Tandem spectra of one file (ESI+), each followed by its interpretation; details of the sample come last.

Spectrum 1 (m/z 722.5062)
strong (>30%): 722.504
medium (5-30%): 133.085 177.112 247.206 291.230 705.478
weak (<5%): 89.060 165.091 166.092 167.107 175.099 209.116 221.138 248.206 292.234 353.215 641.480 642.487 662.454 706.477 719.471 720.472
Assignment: The ion is C37H72NO12+. Retention time: 388 s.
Peaks:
89.060 C4H9O2+
133.085 C6H13O3+
165.091 C10H13O2+
167.107 C10H15O2+
177.112 C8H17O4+
209.116 C12H17O3+
221.138 C10H21O5+
247.206 C17H27O+
291.230 C19H31O2+
353.215 C16H33O8+
641.480 C33H69O11+ (C4H3NO lost)
642.487 C36H68NO8+ (CH4O4 lost)
662.454 C34H64NO11+ (C3H8O lost)
705.478 C37H69O12+ (NH3 lost)
706.477 C36H68NO12+ (CH4 lost)
722.504 C37H72NO12+ (precursor)

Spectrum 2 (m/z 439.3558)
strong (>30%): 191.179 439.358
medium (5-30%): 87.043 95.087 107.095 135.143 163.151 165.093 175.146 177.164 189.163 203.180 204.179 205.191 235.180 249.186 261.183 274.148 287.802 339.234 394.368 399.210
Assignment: The ion is C30H47O2+. Likely class: Prenol lipids. Retention time: 428 s.
Peaks:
87.043 C4H7O2+
95.087 C7H11+
175.146 C13H19+
177.164 C13H21+
189.163 C14H21+
191.179 C14H23+
203.180 C15H23+
249.186 C16H25O2+
261.183 C17H25O2+
339.234 C23H31O2+
439.358 C30H47O2+ (precursor)

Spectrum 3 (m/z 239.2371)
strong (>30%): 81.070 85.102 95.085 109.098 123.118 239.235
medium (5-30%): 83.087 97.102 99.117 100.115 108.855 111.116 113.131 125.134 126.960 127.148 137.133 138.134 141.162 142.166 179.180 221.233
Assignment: The ion is C16H31O+. Likely class: Fatty Acyls. Retention time: 458 s.
Peaks:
81.070 C6H9+
85.102 C6H13+
95.085 C7H11+
97.102 C7H13+
99.117 C7H15+
111.116 C8H15+
113.131 C8H17+
123.118 C9H15+
125.134 C9H17+
127.148 C9H19+
137.133 C10H17+
141.162 C10H21+ (C6H10O lost)
179.180 C13H23+ (C3H8O lost)
239.235 C16H31O+ (precursor)

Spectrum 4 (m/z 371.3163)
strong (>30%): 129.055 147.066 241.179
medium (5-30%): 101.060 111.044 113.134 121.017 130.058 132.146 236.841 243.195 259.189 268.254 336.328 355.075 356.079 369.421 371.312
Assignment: Level 3: C22H42O4 | [M+H]+ | Di(2-ethylhexyl) adipate or isomer | C(OC(=O)CCCCC(=O)OCC(CC)CCCC)C(CC)CCCC. Class: Lipids and lipid-like molecules / Fatty Acyls. Retention time: 504 s.
Peaks:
101.060 C5H9O2+
111.044 C6H7O2+
129.055 C6H9O3+
147.066 C6H11O4+
241.179 C14H25O3+
259.189 C14H27O4+
371.312 C22H43O4+ (precursor)

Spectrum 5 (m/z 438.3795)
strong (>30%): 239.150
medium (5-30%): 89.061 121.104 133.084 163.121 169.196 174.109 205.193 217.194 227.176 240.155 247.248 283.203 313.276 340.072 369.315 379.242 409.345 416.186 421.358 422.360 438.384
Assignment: The ion is C23H52NO6+. This ion alone may not settle the call. Retention time: 418 s.
Peaks:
169.196 C12H25+
205.193 C15H25+
217.194 C16H25+
239.150 C10H23O6+

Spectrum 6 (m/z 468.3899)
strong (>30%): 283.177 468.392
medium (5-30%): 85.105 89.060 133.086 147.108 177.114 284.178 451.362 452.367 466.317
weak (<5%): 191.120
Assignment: Ion C24H54NO7+, likely [M+NH4]+ of C24H50O7; structure open. Likely class: Organooxygen compounds. Retention time: 396 s.
Peaks:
283.177 C12H27O7+
451.362 C24H51O7+ (NH3 lost)
468.392 C24H54NO7+ (precursor)
Possible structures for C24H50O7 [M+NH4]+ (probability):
Hexaethylene glycol monododecyl ether, CCCCCCCCCCCCOCCOCCOCCOCCOCCOCCO 0.45
CCCCCCCCCCC(C)OCCOCCOCCOCCOCCOCCO (in silico) 0.04
CCCCCCCC(CCCC)OCCOCCOCCOCCOCCOCCO 0.03
other 0.48

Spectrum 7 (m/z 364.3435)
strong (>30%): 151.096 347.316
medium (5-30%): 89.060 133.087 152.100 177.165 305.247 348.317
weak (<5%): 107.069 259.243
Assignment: Ion C20H46NO4+, likely [M+NH4]+ of C20H42O4; structure open. Likely class: Organooxygen compounds. Retention time: 445 s.
Peaks:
107.069 C4H11O3+
151.096 C6H15O4+
177.165 C13H21+
347.316 C20H43O4+ (NH3 lost)
Possible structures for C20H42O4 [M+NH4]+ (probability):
2-[2-(2-tetradecoxyethoxy)ethoxy]ethanol, CCCCCCCCCCCCCCOCCOCCOCCO 0.47
other 0.53

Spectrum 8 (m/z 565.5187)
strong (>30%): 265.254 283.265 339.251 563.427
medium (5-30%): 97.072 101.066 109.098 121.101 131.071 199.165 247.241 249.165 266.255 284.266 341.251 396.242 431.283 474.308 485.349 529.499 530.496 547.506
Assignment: The ion is C36H69O4+. Retention time: 467 s.
Peaks:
121.101 C9H13+
131.071 C6H11O3+
247.241 C18H31+
265.254 C18H33O+
283.265 C18H35O2+
339.251 C20H35O4+
529.499 C36H65O2+ (2 H2O lost)
547.506 C36H67O3+ (H2O lost)

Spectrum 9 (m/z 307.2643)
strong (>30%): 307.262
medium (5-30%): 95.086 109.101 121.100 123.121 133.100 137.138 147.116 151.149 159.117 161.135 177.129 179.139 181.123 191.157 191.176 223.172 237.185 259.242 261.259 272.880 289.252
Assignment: The ion is C20H35O2+. Retention time: 452 s.
Peaks:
95.086 C7H11+
109.101 C8H13+
121.100 C9H13+
133.100 C10H13+
147.116 C11H15+
151.149 C11H19+
159.117 C12H15+
181.123 C11H17O2+
237.185 C15H25O2+ (C5H10 lost)
259.242 C19H31+ (CH4O2 lost)
261.259 C19H33+ (CH2O2 lost)
289.252 C20H33O+ (H2O lost)
307.262 C20H35O2+ (precursor)

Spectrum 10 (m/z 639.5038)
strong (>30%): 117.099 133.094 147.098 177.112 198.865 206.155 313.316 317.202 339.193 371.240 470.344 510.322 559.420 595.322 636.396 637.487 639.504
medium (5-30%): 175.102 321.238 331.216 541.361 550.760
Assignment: No confident match or formula. Retention time: 477 s.

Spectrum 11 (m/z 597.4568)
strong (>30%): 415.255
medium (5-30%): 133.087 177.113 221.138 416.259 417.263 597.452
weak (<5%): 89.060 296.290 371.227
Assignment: Ion C31H65O10+, likely [M+H]+ of C31H64O10; structure open. Likely class: Organooxygen compounds. Retention time: 413 s.
Peaks:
89.060 C4H9O2+
133.087 C6H13O3+
177.113 C8H17O4+
221.138 C10H21O5+
371.227 C16H35O9+
415.255 C18H39O10+
597.452 C31H65O10+ (precursor)
Possible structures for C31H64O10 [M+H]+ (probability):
CCCCCCCCCCCC(C)OCCOCCOCCOCCOCCOCCOCCOCCOCCO (in silico) 0.07
CCCCCCCCCCCCCOCCOCCOCCOCCOCCOCCOCCOCCOCCO 0.06
CCCCCCCC(CCCCC)OCCOCCOCCOCCOCCOCCOCCOCCOCCO 0.04
other 0.83

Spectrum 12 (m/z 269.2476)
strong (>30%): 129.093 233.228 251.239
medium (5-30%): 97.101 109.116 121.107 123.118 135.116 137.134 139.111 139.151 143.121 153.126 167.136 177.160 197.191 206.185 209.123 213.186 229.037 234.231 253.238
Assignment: Ion C17H33O2+, likely [M+H]+ of C17H32O2; structure open. Retention time: 449 s.
Peaks:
97.101 C7H13+
123.118 C9H15+
135.116 C10H15+
139.111 C9H15O+
153.126 C10H17O+
197.191 C13H25O+ (C4H8O lost)
213.186 C13H25O2+ (C4H8 lost)
233.228 C17H29+ (2 H2O lost)
251.239 C17H31O+ (H2O lost)

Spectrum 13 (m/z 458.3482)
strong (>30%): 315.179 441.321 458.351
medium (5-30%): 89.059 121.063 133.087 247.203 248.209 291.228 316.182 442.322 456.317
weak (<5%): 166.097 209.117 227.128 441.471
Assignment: Ion C25H48NO6+, likely [M+NH4]+ of C25H44O6; structure open. Likely class: Benzene and substituted derivatives. Retention time: 392 s.
Peaks:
121.063 C8H9O+
209.117 C12H17O3+
227.128 C12H19O4+
247.203 C17H27O+
315.179 C16H27O6+
441.321 C25H45O6+ (NH3 lost)
458.351 C25H48NO6+ (precursor)
Possible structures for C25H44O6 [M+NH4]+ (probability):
CCCCCCC(C)(C)c1ccc(OCCOCCOCCOCCOCCO)cc1 0.50
CCCCCCCCCc1ccc(OCCOCCOCCOCCOCCO)cc1 0.06
CCC(C)CCC(CC)c1ccc(OCCOCCOCCOCCOCCO)cc1 0.04
CCCCCC(C)(CC)c1ccc(OCCOCCOCCOCCOCCO)cc1 0.04
other 0.36

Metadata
Sample origin: Homo sapiens
MS platform: maXis
Study design: Skin swab extracts from human subjects, including lesions, were analysed by LC-MS/MS for untargeted metabolomics. Swabs were arranged on two plates, with blanks, pooled QCs, saline and lotion controls.
Preparation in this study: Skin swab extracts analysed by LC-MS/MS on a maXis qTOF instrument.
Material: skin swab extract
Title: skin swabs
